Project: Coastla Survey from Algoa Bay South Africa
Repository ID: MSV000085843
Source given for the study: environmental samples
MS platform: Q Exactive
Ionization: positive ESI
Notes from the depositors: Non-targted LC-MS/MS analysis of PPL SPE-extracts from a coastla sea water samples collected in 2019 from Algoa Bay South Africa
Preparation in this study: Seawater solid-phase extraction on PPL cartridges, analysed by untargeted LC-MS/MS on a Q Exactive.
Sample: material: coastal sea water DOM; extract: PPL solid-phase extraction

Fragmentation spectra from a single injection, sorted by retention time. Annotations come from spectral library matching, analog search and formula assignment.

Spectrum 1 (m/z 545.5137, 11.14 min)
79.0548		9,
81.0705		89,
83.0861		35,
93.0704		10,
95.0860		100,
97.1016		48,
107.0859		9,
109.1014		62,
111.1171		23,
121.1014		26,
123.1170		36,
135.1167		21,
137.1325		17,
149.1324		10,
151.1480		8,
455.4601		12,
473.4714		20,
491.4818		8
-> C33H69O5+; most likely C33H68O5 as [M+H]+. No structure assigned. Estimated probability 0.98.
Annotated peaks: 491.4818: C33H63O2+ (loss of 3 H2O) | 473.4714: C33H61O+ (loss of H8O4) | 455.4601: C33H59+ (loss of H10O5) | 151.1480: C11H19+ | 149.1324: C11H17+ | 137.1325: C10H17+ | 135.1167: C10H15+ | 123.1170: C9H15+ | 121.1014: C9H13+ | 111.1171: C8H15+ | 109.1014: C8H13+ | 107.0859: C8H11+ | 97.1016: C7H13+ | 95.0860: C7H11+ | 93.0704: C7H9+ | 83.0861: C6H11+ | 81.0705: C6H9+ | 79.0548: C6H7+

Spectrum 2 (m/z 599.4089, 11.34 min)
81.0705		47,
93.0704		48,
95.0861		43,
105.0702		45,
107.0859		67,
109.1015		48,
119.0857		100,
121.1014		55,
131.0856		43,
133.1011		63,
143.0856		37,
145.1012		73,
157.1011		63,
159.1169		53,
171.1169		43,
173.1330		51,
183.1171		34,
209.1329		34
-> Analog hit: Astaxanthin | CC(C=CC=C(C)C=CC1C(C)C(=O)C(=O)CC1(C)C)=CC=CC=C(C)C=CC=C(C)C=CC1C(C)C(=O)C(=O)CC1(C)C | [M+H]+ | delta +2.0157 | +H2. 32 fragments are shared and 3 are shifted. So [M+H]+ of C40H54O4. Probably two more hydrogens (a reduced form); the site is not known. The link is tentative.
Annotated peaks: 209.1329: C16H17+ | 183.1171: C14H15+ | 173.1330: C13H17+ | 171.1169: C13H15+ | 159.1169: C12H15+ | 157.1011: C12H13+ | 145.1012: C11H13+ | 143.0856: C11H11+ | 133.1011: C10H13+ | 131.0856: C10H11+ | 121.1014: C9H13+ | 119.0857: C9H11+ | 109.1015: C8H13+ | 107.0859: C8H11+ | 105.0702: C8H9+ | 95.0861: C7H11+ | 93.0704: C7H9+ | 81.0705: C6H9+

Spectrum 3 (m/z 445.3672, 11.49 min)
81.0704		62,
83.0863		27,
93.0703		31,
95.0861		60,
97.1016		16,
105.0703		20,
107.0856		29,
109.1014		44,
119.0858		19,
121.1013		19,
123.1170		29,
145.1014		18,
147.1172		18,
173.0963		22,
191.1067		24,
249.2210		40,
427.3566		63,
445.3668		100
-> The ion is C29H49O3+. Estimated probability 1.00.
Annotated peaks: 445.3668: C29H49O3+ precursor | 427.3566: C29H47O2+ (loss of H2O) | 249.2210: C17H29O+ | 191.1067: C12H15O2+ | 173.0963: C12H13O+ | 147.1172: C11H15+ | 145.1014: C11H13+ | 123.1170: C9H15+ | 121.1013: C9H13+ | 119.0858: C9H11+ | 109.1014: C8H13+ | 107.0856: C8H11+ | 105.0703: C8H9+ | 97.1016: C7H13+ | 95.0861: C7H11+ | 93.0703: C7H9+ | 83.0863: C6H11+ | 81.0704: C6H9+
Chance of each structure for C29H48O3 [M+H]+: CCC(CCC(C)C1CCC2C3CC(O)(O)C4=CC(=O)CCC4(C)C3CCC12C)C(C)C (in silico) 0.10 | CCC(CCC(C)C1CCC2C3CC(OO)C4=CC(=O)CCC4(C)C3CCC12C)C(C)C 0.09 | CCC(CCC(C)C1CCC2C1(C)CCC1C23C=CC2(CC(O)CCC12C)OO3)C(C)C 0.05 | something else 0.76

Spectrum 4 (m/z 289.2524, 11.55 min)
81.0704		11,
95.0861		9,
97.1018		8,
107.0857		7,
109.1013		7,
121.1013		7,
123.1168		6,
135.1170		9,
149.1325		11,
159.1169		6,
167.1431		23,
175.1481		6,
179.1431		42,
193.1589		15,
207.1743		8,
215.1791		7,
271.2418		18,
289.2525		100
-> The ion is C20H33O+. Estimated probability 1.00.
Annotated peaks: 289.2525: C20H33O+ precursor | 271.2418: C20H31+ (loss of H2O) | 215.1791: C16H23+ (loss of C4H10O) | 207.1743: C14H23O+ (loss of C6H10) | 193.1589: C13H21O+ (loss of C7H12) | 179.1431: C12H19O+ | 175.1481: C13H19+ | 167.1431: C11H19O+ | 159.1169: C12H15+ | 149.1325: C11H17+ | 135.1170: C10H15+ | 123.1168: C9H15+ | 121.1013: C9H13+ | 109.1013: C8H13+ | 107.0857: C8H11+ | 97.1018: C7H13+ | 95.0861: C7H11+ | 81.0704: C6H9+

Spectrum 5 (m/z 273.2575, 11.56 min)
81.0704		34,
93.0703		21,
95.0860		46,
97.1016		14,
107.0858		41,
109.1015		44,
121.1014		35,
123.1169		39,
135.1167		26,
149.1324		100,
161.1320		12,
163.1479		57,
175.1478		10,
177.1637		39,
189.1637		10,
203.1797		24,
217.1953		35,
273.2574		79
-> The ion is C20H33+. Estimated probability 1.00.
Annotated peaks: 273.2574: C20H33+ precursor | 217.1953: C16H25+ (loss of C4H8) | 203.1797: C15H23+ (loss of C5H10) | 189.1637: C14H21+ (loss of C6H12) | 177.1637: C13H21+ (loss of C7H12) | 175.1478: C13H19+ (loss of C7H14) | 163.1479: C12H19+ | 161.1320: C12H17+ | 149.1324: C11H17+ | 135.1167: C10H15+ | 123.1169: C9H15+ | 121.1014: C9H13+ | 109.1015: C8H13+ | 107.0858: C8H11+ | 97.1016: C7H13+ | 95.0860: C7H11+ | 93.0703: C7H9+ | 81.0704: C6H9+

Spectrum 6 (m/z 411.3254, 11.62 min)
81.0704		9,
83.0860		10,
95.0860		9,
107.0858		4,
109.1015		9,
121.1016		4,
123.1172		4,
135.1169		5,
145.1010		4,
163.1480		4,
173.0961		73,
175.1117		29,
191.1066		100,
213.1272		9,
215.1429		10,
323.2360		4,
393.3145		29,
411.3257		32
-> The ion is C28H43O2+. Class: Steroids and steroid derivatives. Estimated probability 1.00.
Annotated peaks: 411.3257: C28H43O2+ precursor | 393.3145: C28H41O+ (loss of H2O) | 215.1429: C15H19O+ | 213.1272: C15H17O+ | 191.1066: C12H15O2+ | 175.1117: C12H15O+ | 173.0961: C12H13O+ | 135.1169: C10H15+ | 121.1016: C9H13+ | 109.1015: C8H13+ | 107.0858: C8H11+ | 95.0860: C7H11+ | 83.0860: C6H11+ | 81.0704: C6H9+

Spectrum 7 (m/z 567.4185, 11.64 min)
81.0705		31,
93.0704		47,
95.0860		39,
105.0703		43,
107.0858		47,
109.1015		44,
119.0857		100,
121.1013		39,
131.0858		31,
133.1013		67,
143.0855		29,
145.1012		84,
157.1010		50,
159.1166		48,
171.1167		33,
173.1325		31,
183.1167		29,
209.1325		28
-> The ion is C40H55O2+. Estimated probability 1.00.
Annotated peaks: 209.1325: C16H17+ | 183.1167: C14H15+ | 173.1325: C13H17+ | 171.1167: C13H15+ | 159.1166: C12H15+ | 157.1010: C12H13+ | 145.1012: C11H13+ | 143.0855: C11H11+ | 133.1013: C10H13+ | 131.0858: C10H11+ | 121.1013: C9H13+ | 119.0857: C9H11+ | 109.1015: C8H13+ | 107.0858: C8H11+ | 105.0703: C8H9+ | 95.0860: C7H11+ | 93.0704: C7H9+ | 81.0705: C6H9+

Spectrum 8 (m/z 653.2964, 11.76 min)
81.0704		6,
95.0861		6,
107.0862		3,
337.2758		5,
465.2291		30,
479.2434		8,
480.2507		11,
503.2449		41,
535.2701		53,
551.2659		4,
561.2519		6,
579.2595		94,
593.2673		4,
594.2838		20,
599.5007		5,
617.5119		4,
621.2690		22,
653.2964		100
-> C37H41N4O7+; most likely C37H40N4O7 as [M+H]+. No structure assigned. Estimated probability 0.95.
Annotated peaks: 653.2964: C37H41N4O7+ precursor | 579.2595: C34H35N4O5+ (loss of C3H6O2) | 551.2659: C33H35N4O4+ | 480.2507: C27H34N3O5+ | 95.0861: C7H11+ | 81.0704: C6H9+
Chance of each structure for C37H40N4O7 [M+H]+: C=Cc1c(C)c2cc3nc(c4c5nc(cc6[nH]c(cc1[nH]2)c(C)c6CC)C(C)=C5C(=O)OC4(OC)C(=O)OC)C(CCC(=O)OC)C3C 0.30 | C=Cc1c2[nH]c(c1C)C=C1N=C(C(=C(O)C(=O)OC)C3=NC(=CC4=NC(=C2)C(C)=C4CC)C(C)=C3C(=O)OC)C(CCC(=O)OC)C1C 0.24 | CCC1=C(C=O)c2cc3[nH]c(cc4nc(c5c6[nH]c(cc1n2)c(C)c6C(=O)C5(OC)C(=O)OC)C(CCC(=O)OC)C4C)c(C)c3CC (in silico) 0.03 | something else 0.43

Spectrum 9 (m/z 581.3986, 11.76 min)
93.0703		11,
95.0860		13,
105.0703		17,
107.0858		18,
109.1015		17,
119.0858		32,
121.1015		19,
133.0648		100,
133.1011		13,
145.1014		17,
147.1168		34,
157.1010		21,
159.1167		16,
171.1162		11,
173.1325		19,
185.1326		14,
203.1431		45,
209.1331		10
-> C40H53O3+; most likely C40H52O3 as [M+H]+. No structure assigned. Estimated probability 0.95.
Annotated peaks: 209.1331: C16H17+ | 203.1431: C14H19O+ | 185.1326: C14H17+ | 173.1325: C13H17+ | 171.1162: C13H15+ | 159.1167: C12H15+ | 157.1010: C12H13+ | 147.1168: C11H15+ | 145.1014: C11H13+ | 133.1011: C10H13+ | 133.0648: C9H9O+ | 121.1015: C9H13+ | 119.0858: C9H11+ | 109.1015: C8H13+ | 107.0858: C8H11+ | 105.0703: C8H9+ | 95.0860: C7H11+ | 93.0703: C7H9+
Chance of each structure for C40H52O3 [M+H]+: Phoenicoxanthin, CC(C=CC=C(C)C=CC1=C(C)C(=O)CCC1(C)C)=CC=CC=C(C)C=CC=C(C)C=CC1=C(C)C(=O)C(O)CC1(C)C 0.15 | something else 0.85

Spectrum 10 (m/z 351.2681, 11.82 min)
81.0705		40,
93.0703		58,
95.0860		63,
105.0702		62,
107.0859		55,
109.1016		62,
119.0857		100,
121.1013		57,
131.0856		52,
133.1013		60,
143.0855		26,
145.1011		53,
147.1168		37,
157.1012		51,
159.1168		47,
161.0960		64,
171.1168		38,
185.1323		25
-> The ion is C25H35O+. Estimated probability 1.00.
Annotated peaks: 185.1323: C14H17+ | 171.1168: C13H15+ | 161.0960: C11H13O+ | 159.1168: C12H15+ | 157.1012: C12H13+ | 147.1168: C11H15+ | 145.1011: C11H13+ | 143.0855: C11H11+ | 133.1013: C10H13+ | 131.0856: C10H11+ | 121.1013: C9H13+ | 119.0857: C9H11+ | 109.1016: C8H13+ | 107.0859: C8H11+ | 105.0702: C8H9+ | 95.0860: C7H11+ | 93.0703: C7H9+ | 81.0705: C6H9+

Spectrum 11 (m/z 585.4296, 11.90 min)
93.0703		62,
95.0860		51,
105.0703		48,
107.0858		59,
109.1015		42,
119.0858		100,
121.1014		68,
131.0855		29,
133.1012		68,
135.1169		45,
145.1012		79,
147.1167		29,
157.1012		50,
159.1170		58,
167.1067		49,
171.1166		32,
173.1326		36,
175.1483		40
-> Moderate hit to Antheraxanthin, C1(C=CC(C)=CC=CC(C)=CC=CC=C(C)C=CC=C(C)C=CC23OC2(C)CC(O)CC3(C)C)=C(C)CC(O)CC1(C)C; C40H56O3 as [M+H]+. The formula is firmer than the structure.
Annotated peaks: 175.1483: C13H19+ | 173.1326: C13H17+ | 171.1166: C13H15+ | 159.1170: C12H15+ | 157.1012: C12H13+ | 147.1167: C11H15+ | 145.1012: C11H13+ | 135.1169: C10H15+ | 133.1012: C10H13+ | 131.0855: C10H11+ | 121.1014: C9H13+ | 119.0858: C9H11+ | 109.1015: C8H13+ | 107.0858: C8H11+ | 105.0703: C8H9+ | 95.0860: C7H11+ | 93.0703: C7H9+

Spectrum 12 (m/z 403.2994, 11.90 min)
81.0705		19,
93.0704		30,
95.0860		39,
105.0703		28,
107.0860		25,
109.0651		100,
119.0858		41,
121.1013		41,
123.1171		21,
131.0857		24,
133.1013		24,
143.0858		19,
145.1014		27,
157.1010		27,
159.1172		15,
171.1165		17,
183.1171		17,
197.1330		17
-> Precursor ion composition C29H39O+; no structure assigned.
Annotated peaks: 197.1330: C15H17+ | 183.1171: C14H15+ | 171.1165: C13H15+ | 159.1172: C12H15+ | 157.1010: C12H13+ | 145.1014: C11H13+ | 143.0858: C11H11+ | 133.1013: C10H13+ | 131.0857: C10H11+ | 123.1171: C9H15+ | 121.1013: C9H13+ | 119.0858: C9H11+ | 109.0651: C7H9O+ | 107.0860: C8H11+ | 105.0703: C8H9+ | 95.0860: C7H11+ | 93.0704: C7H9+ | 81.0705: C6H9+
